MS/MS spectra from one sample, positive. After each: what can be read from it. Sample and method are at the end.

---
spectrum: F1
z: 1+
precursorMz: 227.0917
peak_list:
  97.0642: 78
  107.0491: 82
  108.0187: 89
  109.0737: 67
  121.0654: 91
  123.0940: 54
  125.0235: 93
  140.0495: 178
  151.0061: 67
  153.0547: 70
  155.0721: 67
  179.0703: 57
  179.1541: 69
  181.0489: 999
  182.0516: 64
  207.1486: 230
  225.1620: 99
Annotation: Likely formula C11H14O5 ([M+H]+, ion C11H15O5+). Likely class: Benzene and substituted derivatives. Eluted at 2.8 min.
Peak formulas, by exact mass: m/z 181.0489 C9H9O4+ loss of C2H6O; m/z 179.0703 C10H11O3+ loss of CH4O2; m/z 155.0721 C8H11O3+ loss of C3H4O2; m/z 153.0547 C8H9O3+ loss of C3H6O2; m/z 125.0235 C6H5O3+; m/z 121.0654 C8H9O+; m/z 107.0491 C7H7O+; m/z 97.0642 C6H9O+
Chance of each structure for C11H14O5 [M+H]+: CCOC(=O)c1cc(OC)c(OC)cc1O (in silico) (0.11); ethyl 4-hydroxy-3,5-dimethoxybenzoate, CCOC(=O)c1cc(OC)c(O)c(OC)c1 (0.08); none of these (0.81)

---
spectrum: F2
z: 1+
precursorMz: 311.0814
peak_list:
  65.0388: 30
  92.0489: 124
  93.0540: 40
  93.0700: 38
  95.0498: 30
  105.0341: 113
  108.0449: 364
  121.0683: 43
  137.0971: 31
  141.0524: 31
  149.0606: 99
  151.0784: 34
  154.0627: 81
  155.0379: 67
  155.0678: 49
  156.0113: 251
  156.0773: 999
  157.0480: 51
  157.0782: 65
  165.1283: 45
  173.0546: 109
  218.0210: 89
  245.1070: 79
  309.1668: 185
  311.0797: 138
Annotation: C12H14N4O4S, [M+H]+: Sulfadimethoxine or an isomer (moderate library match). COc1cc(NS(=O)(=O)c2ccc(N)cc2)nc(OC)n1 The spectrum does not separate it from Sulfadoxine (COc1ncnc(NS(=O)(=O)c2ccc(N)cc2)c1OC). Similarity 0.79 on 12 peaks. Eluted at 3.9 min.
Peak formulas, by exact mass: m/z 311.0797 C12H15N4O4S+ (precursor); m/z 173.0546 C6H9N2O4+; m/z 156.0773 C6H10N3O2+; m/z 156.0113 C6H6NO2S+; m/z 108.0449 C6H6NO+; m/z 92.0489 C6H6N+; m/z 65.0388 C5H5+

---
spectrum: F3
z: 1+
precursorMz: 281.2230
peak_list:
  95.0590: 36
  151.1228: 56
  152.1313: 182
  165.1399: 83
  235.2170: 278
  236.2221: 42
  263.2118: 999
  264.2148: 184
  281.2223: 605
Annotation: Likely formula C16H28N2O2 ([M+H]+, ion C16H29N2O2+). Eluted at 4.1 min.
Peak formulas, by exact mass: m/z 281.2223 C16H29N2O2+ (precursor); m/z 263.2118 C16H27N2O+ loss of H2O; m/z 235.2170 C15H27N2+ loss of CH2O2; m/z 165.1399 C10H17N2+; m/z 151.1228 C9H15N2+

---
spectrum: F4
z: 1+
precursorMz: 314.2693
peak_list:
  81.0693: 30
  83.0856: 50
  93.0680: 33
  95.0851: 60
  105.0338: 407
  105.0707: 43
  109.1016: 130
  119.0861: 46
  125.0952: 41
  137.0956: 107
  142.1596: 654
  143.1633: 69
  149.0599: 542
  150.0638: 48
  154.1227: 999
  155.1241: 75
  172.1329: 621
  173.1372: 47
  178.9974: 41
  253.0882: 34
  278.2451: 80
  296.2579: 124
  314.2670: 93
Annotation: Ion formula C18H36NO3+; adduct and structure open. Eluted at 4.7 min.
Peak formulas, by exact mass: m/z 314.2670 C18H36NO3+ (precursor); m/z 296.2579 C18H34NO2+ loss of H2O; m/z 278.2451 C18H32NO+ loss of 2 H2O; m/z 172.1329 C9H18NO2+; m/z 154.1227 C9H16NO+; m/z 142.1596 C9H20N+; m/z 137.0956 C9H13O+; m/z 125.0952 C8H13O+; m/z 119.0861 C9H11+; m/z 109.1016 C8H13+; m/z 105.0707 C8H9+; m/z 105.0338 C7H5O+; m/z 95.0851 C7H11+; m/z 83.0856 C6H11+

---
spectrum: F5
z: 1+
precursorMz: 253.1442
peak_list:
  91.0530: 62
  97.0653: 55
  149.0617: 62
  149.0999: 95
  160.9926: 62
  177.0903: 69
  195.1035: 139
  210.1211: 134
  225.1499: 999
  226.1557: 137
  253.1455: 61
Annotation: Likely formula C14H20O4 ([M+H]+, ion C14H21O4+). Eluted at 5.4 min.
Peak formulas, by exact mass: m/z 253.1455 C14H21O4+ (precursor); m/z 225.1499 C13H21O3+ loss of CO; m/z 195.1035 C11H15O3+ loss of C3H6O; m/z 177.0903 C11H13O2+ loss of C3H8O2; m/z 149.0617 C9H9O2+; m/z 97.0653 C6H9O+; m/z 91.0530 C7H7+

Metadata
Sample origin: Homo sapiens
MS platform: maXis
Preparation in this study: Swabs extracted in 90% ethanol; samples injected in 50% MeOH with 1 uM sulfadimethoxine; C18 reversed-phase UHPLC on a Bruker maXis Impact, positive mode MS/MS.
Run details: clinical group: pregnant; treatment: after probiotic supplement; method: C18 RP-UHPLC, positive, Bruker maXis Impact; material: rectal swab
Dataset: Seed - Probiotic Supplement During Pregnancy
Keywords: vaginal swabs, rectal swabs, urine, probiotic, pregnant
